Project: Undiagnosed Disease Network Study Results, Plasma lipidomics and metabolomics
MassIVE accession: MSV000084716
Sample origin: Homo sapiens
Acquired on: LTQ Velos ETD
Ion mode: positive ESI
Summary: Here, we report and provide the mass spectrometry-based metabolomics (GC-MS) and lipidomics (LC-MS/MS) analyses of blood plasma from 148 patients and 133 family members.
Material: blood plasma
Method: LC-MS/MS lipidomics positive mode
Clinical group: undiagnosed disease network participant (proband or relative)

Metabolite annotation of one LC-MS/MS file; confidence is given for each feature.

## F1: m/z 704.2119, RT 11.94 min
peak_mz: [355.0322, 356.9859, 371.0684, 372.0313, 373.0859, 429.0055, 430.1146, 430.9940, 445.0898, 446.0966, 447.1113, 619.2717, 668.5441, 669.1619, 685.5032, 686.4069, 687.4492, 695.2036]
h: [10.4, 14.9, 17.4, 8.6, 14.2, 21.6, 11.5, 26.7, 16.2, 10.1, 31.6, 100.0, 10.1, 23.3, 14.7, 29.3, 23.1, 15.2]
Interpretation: No annotation.

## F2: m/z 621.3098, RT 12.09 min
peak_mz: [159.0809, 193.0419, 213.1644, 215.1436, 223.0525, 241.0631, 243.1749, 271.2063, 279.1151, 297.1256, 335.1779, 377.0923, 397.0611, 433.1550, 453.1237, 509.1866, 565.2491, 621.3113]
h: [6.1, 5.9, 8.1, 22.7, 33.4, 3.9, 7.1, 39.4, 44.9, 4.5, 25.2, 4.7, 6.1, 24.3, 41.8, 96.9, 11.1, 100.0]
ion: ["C11H11O+", null, "C16H21+", "C15H19O+", "C11H12O3P+", "C11H14O4P+", "C17H23O+", "C19H27O+", "C15H20O3P+", "C15H22O4P+", "C19H28O3P+", "C15H23O7P2+", "C17H19O7P2+", "C19H31O7P2+", "C21H27O7P2+", "C25H35O7P2+", "C29H43O7P2+", "C33H51O7P2+ precursor"]
Interpretation: C33H51O7P2+; most likely C33H50O7P2 as [M+H]+. No structure assigned. Class: Benzene and substituted derivatives. (p = 0.96).
Structure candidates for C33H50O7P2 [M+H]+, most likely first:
  0.30 CC(C)(C)c1ccc(OP2OCC3(CO2)COP(=O)(Oc2ccc(C(C)(C)C)cc2C(C)(C)C)OC3)c(C(C)(C)C)c1
  0.04 CC(C)(C)c1ccc(OP2(=O)OCC3(CO2)COP(=O)(c2ccc(C(C)(C)C)cc2C(C)(C)C)OC3)c(C(C)(C)C)c1 (in silico)
  0.66 not listed

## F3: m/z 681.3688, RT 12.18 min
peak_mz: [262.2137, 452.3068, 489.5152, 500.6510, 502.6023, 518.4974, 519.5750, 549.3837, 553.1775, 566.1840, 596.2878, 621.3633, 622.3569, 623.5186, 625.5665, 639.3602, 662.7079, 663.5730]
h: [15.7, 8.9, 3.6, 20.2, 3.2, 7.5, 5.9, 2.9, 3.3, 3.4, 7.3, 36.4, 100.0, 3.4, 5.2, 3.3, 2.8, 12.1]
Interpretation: Not annotated.

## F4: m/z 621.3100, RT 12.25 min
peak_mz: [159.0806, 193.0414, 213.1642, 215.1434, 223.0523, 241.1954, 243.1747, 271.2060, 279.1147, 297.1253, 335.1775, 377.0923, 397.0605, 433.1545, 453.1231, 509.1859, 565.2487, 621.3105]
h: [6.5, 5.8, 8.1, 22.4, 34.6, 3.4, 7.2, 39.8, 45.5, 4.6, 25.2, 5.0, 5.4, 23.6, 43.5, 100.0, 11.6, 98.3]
ion: ["C11H11O+", null, "C16H21+", "C15H19O+", "C11H12O3P+", null, "C17H23O+", "C19H27O+", "C15H20O3P+", "C15H22O4P+", "C19H28O3P+", "C15H23O7P2+", "C17H19O7P2+", "C19H31O7P2+", "C21H27O7P2+", "C25H35O7P2+", "C29H43O7P2+", "C33H51O7P2+ precursor"]
Interpretation: C33H51O7P2+; most likely C33H50O7P2 as [M+H]+. No structure assigned. (p = 0.96).
Structure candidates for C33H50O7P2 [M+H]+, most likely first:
  0.30 CC(C)(C)c1ccc(OP2OCC3(CO2)COP(=O)(Oc2ccc(C(C)(C)C)cc2C(C)(C)C)OC3)c(C(C)(C)C)c1
  0.04 CC(C)(C)c1ccc(OP2(=O)OCC3(CO2)COP(=O)(c2ccc(C(C)(C)C)cc2C(C)(C)C)OC3)c(C(C)(C)C)c1 (in silico)
  0.66 not listed

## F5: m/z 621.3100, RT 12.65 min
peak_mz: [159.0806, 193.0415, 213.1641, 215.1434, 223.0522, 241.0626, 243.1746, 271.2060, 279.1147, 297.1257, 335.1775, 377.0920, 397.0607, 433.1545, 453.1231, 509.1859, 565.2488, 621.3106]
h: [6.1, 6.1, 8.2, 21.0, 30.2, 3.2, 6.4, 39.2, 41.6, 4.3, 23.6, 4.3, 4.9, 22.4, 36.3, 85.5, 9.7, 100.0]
ion: ["C11H11O+", null, "C16H21+", "C15H19O+", "C11H12O3P+", null, "C17H23O+", "C19H27O+", "C15H20O3P+", "C15H22O4P+", "C19H28O3P+", "C15H23O7P2+", "C17H19O7P2+", "C19H31O7P2+", "C21H27O7P2+", "C25H35O7P2+", "C29H43O7P2+", "C33H51O7P2+ precursor"]
Interpretation: C33H51O7P2+; most likely C33H50O7P2 as [M+H]+. No structure assigned. (p = 0.96).
Structure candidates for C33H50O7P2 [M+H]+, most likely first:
  0.30 CC(C)(C)c1ccc(OP2OCC3(CO2)COP(=O)(Oc2ccc(C(C)(C)C)cc2C(C)(C)C)OC3)c(C(C)(C)C)c1
  0.04 CC(C)(C)c1ccc(OP2(=O)OCC3(CO2)COP(=O)(c2ccc(C(C)(C)C)cc2C(C)(C)C)OC3)c(C(C)(C)C)c1 (in silico)
  0.66 not listed

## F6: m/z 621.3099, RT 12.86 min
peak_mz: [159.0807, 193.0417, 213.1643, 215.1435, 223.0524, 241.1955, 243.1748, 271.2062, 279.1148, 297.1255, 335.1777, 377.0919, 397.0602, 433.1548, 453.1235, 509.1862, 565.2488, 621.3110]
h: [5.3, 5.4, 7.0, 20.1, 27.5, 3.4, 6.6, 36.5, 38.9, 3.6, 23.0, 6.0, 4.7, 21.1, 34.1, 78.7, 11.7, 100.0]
ion: ["C11H11O+", null, "C16H21+", "C15H19O+", "C11H12O3P+", "C18H25+", "C17H23O+", "C19H27O+", "C15H20O3P+", "C15H22O4P+", "C19H28O3P+", "C15H23O7P2+", "C17H19O7P2+", "C19H31O7P2+", "C21H27O7P2+", "C25H35O7P2+", "C29H43O7P2+", "C33H51O7P2+ precursor"]
Interpretation: C33H51O7P2+; most likely C33H50O7P2 as [M+H]+. No structure assigned. (p = 0.96).
Structure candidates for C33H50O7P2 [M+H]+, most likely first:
  0.30 CC(C)(C)c1ccc(OP2OCC3(CO2)COP(=O)(Oc2ccc(C(C)(C)C)cc2C(C)(C)C)OC3)c(C(C)(C)C)c1
  0.04 CC(C)(C)c1ccc(OP2(=O)OCC3(CO2)COP(=O)(c2ccc(C(C)(C)C)cc2C(C)(C)C)OC3)c(C(C)(C)C)c1 (in silico)
  0.66 not listed

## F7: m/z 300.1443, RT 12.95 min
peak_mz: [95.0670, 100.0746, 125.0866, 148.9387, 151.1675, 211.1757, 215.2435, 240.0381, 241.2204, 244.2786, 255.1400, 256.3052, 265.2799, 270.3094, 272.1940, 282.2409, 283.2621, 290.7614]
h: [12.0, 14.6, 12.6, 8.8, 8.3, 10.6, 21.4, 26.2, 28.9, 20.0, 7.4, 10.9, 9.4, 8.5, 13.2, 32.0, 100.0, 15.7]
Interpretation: Unknown.

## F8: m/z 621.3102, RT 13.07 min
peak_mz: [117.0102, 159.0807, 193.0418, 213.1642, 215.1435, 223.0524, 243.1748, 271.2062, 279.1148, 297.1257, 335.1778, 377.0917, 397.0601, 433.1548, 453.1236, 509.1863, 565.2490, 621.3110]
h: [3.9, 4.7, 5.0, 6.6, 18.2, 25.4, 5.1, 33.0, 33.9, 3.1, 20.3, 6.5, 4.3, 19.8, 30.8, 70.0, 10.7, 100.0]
ion: [null, "C11H11O+", null, "C16H21+", "C15H19O+", "C11H12O3P+", "C17H23O+", "C19H27O+", "C15H20O3P+", "C15H22O4P+", "C19H28O3P+", "C15H23O7P2+", "C17H19O7P2+", "C19H31O7P2+", "C21H27O7P2+", "C25H35O7P2+", "C29H43O7P2+", "C33H51O7P2+ precursor"]
Interpretation: C33H51O7P2+; most likely C33H50O7P2 as [M+H]+. No structure assigned. Class: Benzene and substituted derivatives. (p = 0.96).
Structure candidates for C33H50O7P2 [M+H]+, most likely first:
  0.30 CC(C)(C)c1ccc(OP2OCC3(CO2)COP(=O)(Oc2ccc(C(C)(C)C)cc2C(C)(C)C)OC3)c(C(C)(C)C)c1
  0.04 CC(C)(C)c1ccc(OP2(=O)OCC3(CO2)COP(=O)(c2ccc(C(C)(C)C)cc2C(C)(C)C)OC3)c(C(C)(C)C)c1 (in silico)
  0.66 not listed

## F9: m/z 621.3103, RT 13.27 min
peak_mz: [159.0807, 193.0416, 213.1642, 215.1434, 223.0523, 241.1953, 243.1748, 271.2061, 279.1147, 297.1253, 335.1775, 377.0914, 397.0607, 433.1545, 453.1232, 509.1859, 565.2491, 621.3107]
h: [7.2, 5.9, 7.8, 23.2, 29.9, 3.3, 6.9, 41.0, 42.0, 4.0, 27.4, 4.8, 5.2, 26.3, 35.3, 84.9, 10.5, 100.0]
ion: ["C11H11O+", null, "C16H21+", "C15H19O+", "C11H12O3P+", null, "C17H23O+", "C19H27O+", "C15H20O3P+", "C15H22O4P+", "C19H28O3P+", "C15H23O7P2+", "C17H19O7P2+", "C19H31O7P2+", "C21H27O7P2+", "C25H35O7P2+", "C29H43O7P2+", "C33H51O7P2+ precursor"]
Interpretation: C33H51O7P2+; most likely C33H50O7P2 as [M+H]+. No structure assigned. Class: Benzene and substituted derivatives. (p = 0.96).
Structure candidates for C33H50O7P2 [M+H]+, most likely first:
  0.30 CC(C)(C)c1ccc(OP2OCC3(CO2)COP(=O)(Oc2ccc(C(C)(C)C)cc2C(C)(C)C)OC3)c(C(C)(C)C)c1
  0.04 CC(C)(C)c1ccc(OP2(=O)OCC3(CO2)COP(=O)(c2ccc(C(C)(C)C)cc2C(C)(C)C)OC3)c(C(C)(C)C)c1 (in silico)
  0.66 not listed

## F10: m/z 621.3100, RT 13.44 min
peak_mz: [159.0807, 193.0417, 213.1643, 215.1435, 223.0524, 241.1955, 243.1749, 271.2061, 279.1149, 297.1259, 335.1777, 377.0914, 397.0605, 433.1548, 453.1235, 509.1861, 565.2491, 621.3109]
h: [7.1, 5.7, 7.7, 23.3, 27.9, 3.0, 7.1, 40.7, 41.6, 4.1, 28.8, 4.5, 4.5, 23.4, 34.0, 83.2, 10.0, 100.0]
ion: ["C11H11O+", null, "C16H21+", "C15H19O+", "C11H12O3P+", null, "C17H23O+", "C19H27O+", "C15H20O3P+", "C15H22O4P+", "C19H28O3P+", "C15H23O7P2+", "C17H19O7P2+", "C19H31O7P2+", "C21H27O7P2+", "C25H35O7P2+", "C29H43O7P2+", "C33H51O7P2+ precursor"]
Interpretation: C33H51O7P2+; most likely C33H50O7P2 as [M+H]+. No structure assigned. (p = 0.96).
Structure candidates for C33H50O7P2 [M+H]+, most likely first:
  0.30 CC(C)(C)c1ccc(OP2OCC3(CO2)COP(=O)(Oc2ccc(C(C)(C)C)cc2C(C)(C)C)OC3)c(C(C)(C)C)c1
  0.04 CC(C)(C)c1ccc(OP2(=O)OCC3(CO2)COP(=O)(c2ccc(C(C)(C)C)cc2C(C)(C)C)OC3)c(C(C)(C)C)c1 (in silico)
  0.66 not listed

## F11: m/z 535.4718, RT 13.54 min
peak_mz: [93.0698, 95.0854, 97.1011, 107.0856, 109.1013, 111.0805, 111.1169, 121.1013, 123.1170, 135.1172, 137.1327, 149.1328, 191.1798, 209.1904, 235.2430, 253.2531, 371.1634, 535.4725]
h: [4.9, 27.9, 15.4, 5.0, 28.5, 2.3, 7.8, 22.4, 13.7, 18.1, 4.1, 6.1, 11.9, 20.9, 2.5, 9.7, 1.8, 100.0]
ion: ["C7H9+", "C7H11+", "C7H13+", "C8H11+", "C8H13+", "C7H11O+", "C8H15+", "C9H13+", "C9H15+", "C10H15+", "C10H17+", "C11H17+", "C14H23+", "C14H25O+", "C17H31+", "C17H33O+", null, "C34H63O4+ precursor"]
Interpretation: Composition C34H63O4+; not identified further. Class: Glycerolipids. (p = 0.95)

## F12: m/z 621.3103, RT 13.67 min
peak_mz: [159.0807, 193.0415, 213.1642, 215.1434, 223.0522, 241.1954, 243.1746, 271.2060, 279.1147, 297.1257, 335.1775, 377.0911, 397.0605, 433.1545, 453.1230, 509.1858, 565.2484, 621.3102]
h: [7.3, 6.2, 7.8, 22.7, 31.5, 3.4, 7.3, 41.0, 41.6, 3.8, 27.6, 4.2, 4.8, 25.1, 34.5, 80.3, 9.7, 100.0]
ion: ["C11H11O+", null, "C16H21+", "C15H19O+", "C11H12O3P+", "C18H25+", "C17H23O+", "C19H27O+", "C15H20O3P+", "C15H22O4P+", "C19H28O3P+", "C15H23O7P2+", "C17H19O7P2+", "C19H31O7P2+", "C21H27O7P2+", "C25H35O7P2+", "C29H43O7P2+", "C33H51O7P2+ precursor"]
Interpretation: C33H51O7P2+; most likely C33H50O7P2 as [M+H]+. No structure assigned. (p = 0.96).
Structure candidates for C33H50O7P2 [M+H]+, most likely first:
  0.30 CC(C)(C)c1ccc(OP2OCC3(CO2)COP(=O)(Oc2ccc(C(C)(C)C)cc2C(C)(C)C)OC3)c(C(C)(C)C)c1
  0.04 CC(C)(C)c1ccc(OP2(=O)OCC3(CO2)COP(=O)(c2ccc(C(C)(C)C)cc2C(C)(C)C)OC3)c(C(C)(C)C)c1 (in silico)
  0.66 not listed

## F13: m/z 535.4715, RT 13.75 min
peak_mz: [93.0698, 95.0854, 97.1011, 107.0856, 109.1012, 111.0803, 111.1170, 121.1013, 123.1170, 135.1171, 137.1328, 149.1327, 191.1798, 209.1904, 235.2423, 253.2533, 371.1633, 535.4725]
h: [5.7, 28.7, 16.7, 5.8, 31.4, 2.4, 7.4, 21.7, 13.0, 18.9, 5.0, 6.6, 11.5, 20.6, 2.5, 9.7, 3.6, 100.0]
ion: ["C7H9+", "C7H11+", "C7H13+", "C8H11+", "C8H13+", "C7H11O+", "C8H15+", "C9H13+", "C9H15+", "C10H15+", "C10H17+", "C11H17+", "C14H23+", "C14H25O+", "C17H31+", "C17H33O+", null, "C34H63O4+ precursor"]
Interpretation: Composition C34H63O4+; not identified further. (p = 0.95)

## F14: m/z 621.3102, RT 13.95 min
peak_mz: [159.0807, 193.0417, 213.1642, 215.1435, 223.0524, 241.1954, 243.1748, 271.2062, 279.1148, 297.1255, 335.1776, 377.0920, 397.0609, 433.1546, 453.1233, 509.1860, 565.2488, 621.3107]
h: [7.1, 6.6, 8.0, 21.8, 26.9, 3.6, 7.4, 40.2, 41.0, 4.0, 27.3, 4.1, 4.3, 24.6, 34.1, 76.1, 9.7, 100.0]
ion: ["C11H11O+", null, "C16H21+", "C15H19O+", "C11H12O3P+", "C18H25+", "C17H23O+", "C19H27O+", "C15H20O3P+", "C15H22O4P+", "C19H28O3P+", "C15H23O7P2+", "C17H19O7P2+", "C19H31O7P2+", "C21H27O7P2+", "C25H35O7P2+", "C29H43O7P2+", "C33H51O7P2+ precursor"]
Interpretation: C33H51O7P2+; most likely C33H50O7P2 as [M+H]+. No structure assigned. (p = 0.96).
Structure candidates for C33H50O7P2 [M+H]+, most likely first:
  0.30 CC(C)(C)c1ccc(OP2OCC3(CO2)COP(=O)(Oc2ccc(C(C)(C)C)cc2C(C)(C)C)OC3)c(C(C)(C)C)c1
  0.04 CC(C)(C)c1ccc(OP2(=O)OCC3(CO2)COP(=O)(c2ccc(C(C)(C)C)cc2C(C)(C)C)OC3)c(C(C)(C)C)c1 (in silico)
  0.66 not listed

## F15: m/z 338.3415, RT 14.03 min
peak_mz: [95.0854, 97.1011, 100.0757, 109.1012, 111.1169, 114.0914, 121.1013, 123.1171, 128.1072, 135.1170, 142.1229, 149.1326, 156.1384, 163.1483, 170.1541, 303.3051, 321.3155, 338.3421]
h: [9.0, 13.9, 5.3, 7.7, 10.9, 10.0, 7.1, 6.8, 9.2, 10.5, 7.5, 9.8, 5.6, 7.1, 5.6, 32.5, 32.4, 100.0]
ion: [null, "C7H13+", null, "C8H13+", "C8H15+", "C6H12NO+", "C9H13+", "C9H15+", "C7H14NO+", "C10H15+", "C8H16NO+", "C11H17+", "C9H18NO+", "C12H19+", "C10H20NO+", "C22H39+", "C22H41O+", "C22H44NO+ precursor"]
Interpretation: Lipid FA 22:1 amide (C22H43NO, [M+H]+), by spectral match.

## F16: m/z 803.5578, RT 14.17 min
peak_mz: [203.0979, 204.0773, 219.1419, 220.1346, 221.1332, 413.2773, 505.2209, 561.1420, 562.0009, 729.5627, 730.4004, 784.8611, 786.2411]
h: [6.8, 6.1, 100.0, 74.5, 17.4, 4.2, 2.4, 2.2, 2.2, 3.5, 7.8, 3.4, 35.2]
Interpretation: Unknown.

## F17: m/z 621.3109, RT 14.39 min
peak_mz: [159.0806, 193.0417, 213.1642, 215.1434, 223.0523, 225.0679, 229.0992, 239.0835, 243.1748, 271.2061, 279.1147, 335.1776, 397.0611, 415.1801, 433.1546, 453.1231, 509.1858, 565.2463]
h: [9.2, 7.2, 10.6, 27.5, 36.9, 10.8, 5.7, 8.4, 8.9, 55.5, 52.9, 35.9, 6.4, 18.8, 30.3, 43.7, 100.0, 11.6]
ion: ["C11H11O+", null, "C16H21+", "C15H19O+", "C11H12O3P+", "C11H14O3P+", "C11H18O3P+", "C12H16O3P+", "C17H23O+", "C19H27O+", "C15H20O3P+", "C19H28O3P+", "C17H19O7P2+", "C20H33O5P2+", "C19H31O7P2+", "C21H27O7P2+", "C25H35O7P2+", "C29H43O7P2+"]
Interpretation: C33H51O7P2+; most likely C33H50O7P2 as [M+H]+. No structure assigned. (p = 0.96).
Structure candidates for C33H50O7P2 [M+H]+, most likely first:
  0.30 CC(C)(C)c1ccc(OP2OCC3(CO2)COP(=O)(Oc2ccc(C(C)(C)C)cc2C(C)(C)C)OC3)c(C(C)(C)C)c1
  0.04 CC(C)(C)c1ccc(OP2(=O)OCC3(CO2)COP(=O)(c2ccc(C(C)(C)C)cc2C(C)(C)C)OC3)c(C(C)(C)C)c1 (in silico)
  0.66 not listed

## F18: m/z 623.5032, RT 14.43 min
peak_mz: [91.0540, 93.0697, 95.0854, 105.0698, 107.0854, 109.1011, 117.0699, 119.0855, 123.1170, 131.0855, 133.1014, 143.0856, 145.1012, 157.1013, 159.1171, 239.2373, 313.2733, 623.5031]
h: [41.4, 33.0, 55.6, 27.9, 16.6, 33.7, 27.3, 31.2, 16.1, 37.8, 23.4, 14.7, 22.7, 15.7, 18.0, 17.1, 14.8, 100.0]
ion: ["C7H7+", "C7H9+", "C7H11+", "C8H9+", "C8H11+", "C8H13+", "C9H9+", "C9H11+", "C9H15+", "C10H11+", "C10H13+", "C11H11+", "C11H13+", "C12H13+", "C12H15+", "C16H31O+", "C19H37O3+", "C41H67O4+ precursor"]
Interpretation: C41H67O4+; most likely C41H68O5 as [M+H-H2O]+. No structure assigned. (p = 0.96)

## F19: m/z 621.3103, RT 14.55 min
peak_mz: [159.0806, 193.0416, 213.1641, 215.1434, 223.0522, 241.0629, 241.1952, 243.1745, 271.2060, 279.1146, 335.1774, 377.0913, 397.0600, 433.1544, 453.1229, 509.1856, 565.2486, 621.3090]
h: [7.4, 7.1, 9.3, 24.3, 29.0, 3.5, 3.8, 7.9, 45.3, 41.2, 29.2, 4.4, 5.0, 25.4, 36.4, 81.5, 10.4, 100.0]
ion: ["C11H11O+", null, "C16H21+", "C15H19O+", "C11H12O3P+", "C11H14O4P+", "C18H25+", "C17H23O+", "C19H27O+", "C15H20O3P+", "C19H28O3P+", "C15H23O7P2+", "C17H19O7P2+", "C19H31O7P2+", "C21H27O7P2+", "C25H35O7P2+", "C29H43O7P2+", "C33H51O7P2+ precursor"]
Interpretation: C33H51O7P2+; most likely C33H50O7P2 as [M+H]+. No structure assigned. (p = 0.96).
Structure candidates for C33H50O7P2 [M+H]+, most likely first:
  0.30 CC(C)(C)c1ccc(OP2OCC3(CO2)COP(=O)(Oc2ccc(C(C)(C)C)cc2C(C)(C)C)OC3)c(C(C)(C)C)c1
  0.04 CC(C)(C)c1ccc(OP2(=O)OCC3(CO2)COP(=O)(c2ccc(C(C)(C)C)cc2C(C)(C)C)OC3)c(C(C)(C)C)c1 (in silico)
  0.66 not listed

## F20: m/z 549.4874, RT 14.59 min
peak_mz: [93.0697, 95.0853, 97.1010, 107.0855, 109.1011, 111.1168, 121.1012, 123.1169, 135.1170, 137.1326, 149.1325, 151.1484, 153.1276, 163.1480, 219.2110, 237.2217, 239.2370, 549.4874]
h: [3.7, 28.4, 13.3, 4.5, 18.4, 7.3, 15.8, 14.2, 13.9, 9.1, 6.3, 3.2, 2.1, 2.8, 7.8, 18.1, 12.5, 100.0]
ion: ["C7H9+", "C7H11+", "C7H13+", "C8H11+", "C8H13+", "C8H15+", "C9H13+", "C9H15+", "C10H15+", "C10H17+", "C11H17+", "C11H19+", "C10H17O+", "C12H19+", "C16H27+", "C16H29O+", "C16H31O+", "C35H65O4+ precursor"]
Interpretation: C35H65O4+; most likely C35H66O5 as [M+H-H2O]+. No structure assigned. Class: Glycerolipids. (p = 0.92)

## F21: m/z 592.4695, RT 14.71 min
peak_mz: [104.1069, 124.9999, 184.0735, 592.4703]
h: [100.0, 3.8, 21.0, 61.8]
ion: ["C5H14NO+", null, "C5H15NO4P+", "C32H67NO6P+ precursor"]
Interpretation: Lipid LPC O-24:1 (C32H66NO6P, [M+H]+); chains and positions are not fixed. (p = 0.94)

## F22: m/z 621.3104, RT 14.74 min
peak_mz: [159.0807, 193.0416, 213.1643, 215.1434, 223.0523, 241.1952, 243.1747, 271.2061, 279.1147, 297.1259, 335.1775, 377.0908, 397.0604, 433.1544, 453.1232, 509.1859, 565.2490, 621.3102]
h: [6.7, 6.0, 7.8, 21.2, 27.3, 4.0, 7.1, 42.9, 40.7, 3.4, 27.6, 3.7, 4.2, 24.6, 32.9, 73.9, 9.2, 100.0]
ion: ["C11H11O+", null, "C16H21+", "C15H19O+", "C11H12O3P+", "C18H25+", "C17H23O+", "C19H27O+", "C15H20O3P+", "C15H22O4P+", "C19H28O3P+", "C15H23O7P2+", "C17H19O7P2+", "C19H31O7P2+", "C21H27O7P2+", "C25H35O7P2+", "C29H43O7P2+", "C33H51O7P2+ precursor"]
Interpretation: C33H51O7P2+; most likely C33H50O7P2 as [M+H]+. No structure assigned. (p = 0.96).
Structure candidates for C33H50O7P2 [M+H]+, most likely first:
  0.30 CC(C)(C)c1ccc(OP2OCC3(CO2)COP(=O)(Oc2ccc(C(C)(C)C)cc2C(C)(C)C)OC3)c(C(C)(C)C)c1
  0.04 CC(C)(C)c1ccc(OP2(=O)OCC3(CO2)COP(=O)(c2ccc(C(C)(C)C)cc2C(C)(C)C)OC3)c(C(C)(C)C)c1 (in silico)
  0.66 not listed

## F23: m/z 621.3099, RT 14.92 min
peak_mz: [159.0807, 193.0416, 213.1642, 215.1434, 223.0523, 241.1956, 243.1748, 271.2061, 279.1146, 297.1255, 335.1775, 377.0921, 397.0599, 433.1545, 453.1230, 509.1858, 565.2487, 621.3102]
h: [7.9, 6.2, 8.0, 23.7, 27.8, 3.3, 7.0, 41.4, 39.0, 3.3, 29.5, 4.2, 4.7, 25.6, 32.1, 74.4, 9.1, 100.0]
ion: ["C11H11O+", null, "C16H21+", "C15H19O+", "C11H12O3P+", "C18H25+", "C17H23O+", "C19H27O+", "C15H20O3P+", "C15H22O4P+", "C19H28O3P+", "C15H23O7P2+", "C17H19O7P2+", "C19H31O7P2+", "C21H27O7P2+", "C25H35O7P2+", "C29H43O7P2+", "C33H51O7P2+ precursor"]
Interpretation: C33H51O7P2+; most likely C33H50O7P2 as [M+H]+. No structure assigned. Class: Benzene and substituted derivatives. (p = 0.96).
Structure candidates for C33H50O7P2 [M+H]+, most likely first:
  0.30 CC(C)(C)c1ccc(OP2OCC3(CO2)COP(=O)(Oc2ccc(C(C)(C)C)cc2C(C)(C)C)OC3)c(C(C)(C)C)c1
  0.04 CC(C)(C)c1ccc(OP2(=O)OCC3(CO2)COP(=O)(c2ccc(C(C)(C)C)cc2C(C)(C)C)OC3)c(C(C)(C)C)c1 (in silico)
  0.66 not listed

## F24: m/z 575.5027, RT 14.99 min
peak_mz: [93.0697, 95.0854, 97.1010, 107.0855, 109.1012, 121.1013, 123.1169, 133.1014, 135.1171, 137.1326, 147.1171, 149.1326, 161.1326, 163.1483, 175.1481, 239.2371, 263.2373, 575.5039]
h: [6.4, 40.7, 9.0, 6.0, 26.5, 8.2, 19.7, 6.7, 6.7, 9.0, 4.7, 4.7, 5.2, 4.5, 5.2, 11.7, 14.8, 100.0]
ion: ["C7H9+", "C7H11+", "C7H13+", "C8H11+", "C8H13+", "C9H13+", "C9H15+", "C10H13+", "C10H15+", "C10H17+", "C11H15+", "C11H17+", "C12H17+", "C12H19+", "C13H19+", "C16H31O+", "C18H31O+", "C37H67O4+ precursor"]
Interpretation: Composition C37H67O4+; not identified further. Class: Glycerolipids. (p = 0.99)

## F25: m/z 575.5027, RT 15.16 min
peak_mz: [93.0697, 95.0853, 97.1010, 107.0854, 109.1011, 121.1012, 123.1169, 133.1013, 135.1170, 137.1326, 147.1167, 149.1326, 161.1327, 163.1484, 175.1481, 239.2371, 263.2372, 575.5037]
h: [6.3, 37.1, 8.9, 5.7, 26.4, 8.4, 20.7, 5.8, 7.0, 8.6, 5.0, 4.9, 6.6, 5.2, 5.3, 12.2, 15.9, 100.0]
ion: ["C7H9+", "C7H11+", "C7H13+", "C8H11+", "C8H13+", "C9H13+", "C9H15+", "C10H13+", "C10H15+", "C10H17+", "C11H15+", "C11H17+", "C12H17+", "C12H19+", "C13H19+", "C16H31O+", "C18H31O+", "C37H67O4+ precursor"]
Interpretation: Composition C37H67O4+; not identified further. (p = 0.99)

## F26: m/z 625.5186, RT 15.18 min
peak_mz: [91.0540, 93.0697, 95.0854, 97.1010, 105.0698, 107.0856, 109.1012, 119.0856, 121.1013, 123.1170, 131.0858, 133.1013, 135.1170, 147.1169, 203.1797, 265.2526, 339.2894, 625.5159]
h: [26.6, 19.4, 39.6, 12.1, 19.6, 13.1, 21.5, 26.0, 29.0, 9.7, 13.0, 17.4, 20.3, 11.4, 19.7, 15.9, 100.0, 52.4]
ion: ["C7H7+", "C7H9+", "C7H11+", "C7H13+", "C8H9+", "C8H11+", "C8H13+", "C9H11+", "C9H13+", "C9H15+", "C10H11+", "C10H13+", "C10H15+", "C11H15+", "C15H23+", "C18H33O+", "C21H39O3+", "C41H69O4+ precursor"]
Interpretation: C41H69O4+; most likely C41H70O5 as [M+H-H2O]+. No structure assigned. (p = 0.98)

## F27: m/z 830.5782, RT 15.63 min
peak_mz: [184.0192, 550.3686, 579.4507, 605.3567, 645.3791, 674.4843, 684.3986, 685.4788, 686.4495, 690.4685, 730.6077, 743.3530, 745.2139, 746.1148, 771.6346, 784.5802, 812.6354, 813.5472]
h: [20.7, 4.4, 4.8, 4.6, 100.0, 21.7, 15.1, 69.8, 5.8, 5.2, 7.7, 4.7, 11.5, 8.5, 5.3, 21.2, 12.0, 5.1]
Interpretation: Unknown.

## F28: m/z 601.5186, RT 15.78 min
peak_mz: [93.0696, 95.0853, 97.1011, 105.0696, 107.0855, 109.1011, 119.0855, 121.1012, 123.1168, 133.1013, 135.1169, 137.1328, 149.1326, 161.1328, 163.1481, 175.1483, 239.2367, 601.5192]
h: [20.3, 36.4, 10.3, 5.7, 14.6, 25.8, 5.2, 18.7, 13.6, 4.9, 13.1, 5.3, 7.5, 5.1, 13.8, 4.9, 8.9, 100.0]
ion: ["C7H9+", "C7H11+", "C7H13+", "C8H9+", "C8H11+", "C8H13+", "C9H11+", "C9H13+", "C9H15+", "C10H13+", "C10H15+", "C10H17+", "C11H17+", "C12H17+", "C12H19+", "C13H19+", "C16H31O+", "C39H69O4+ precursor"]
Interpretation: C39H69O4+; most likely C39H70O5 as [M+H-H2O]+. No structure assigned. (p = 0.96)

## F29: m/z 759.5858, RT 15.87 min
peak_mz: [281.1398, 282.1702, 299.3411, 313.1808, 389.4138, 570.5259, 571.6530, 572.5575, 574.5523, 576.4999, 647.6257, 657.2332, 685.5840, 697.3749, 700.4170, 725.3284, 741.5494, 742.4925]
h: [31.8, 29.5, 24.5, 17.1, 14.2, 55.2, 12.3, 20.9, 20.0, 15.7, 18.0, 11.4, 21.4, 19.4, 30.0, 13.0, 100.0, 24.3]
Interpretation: Unassigned.
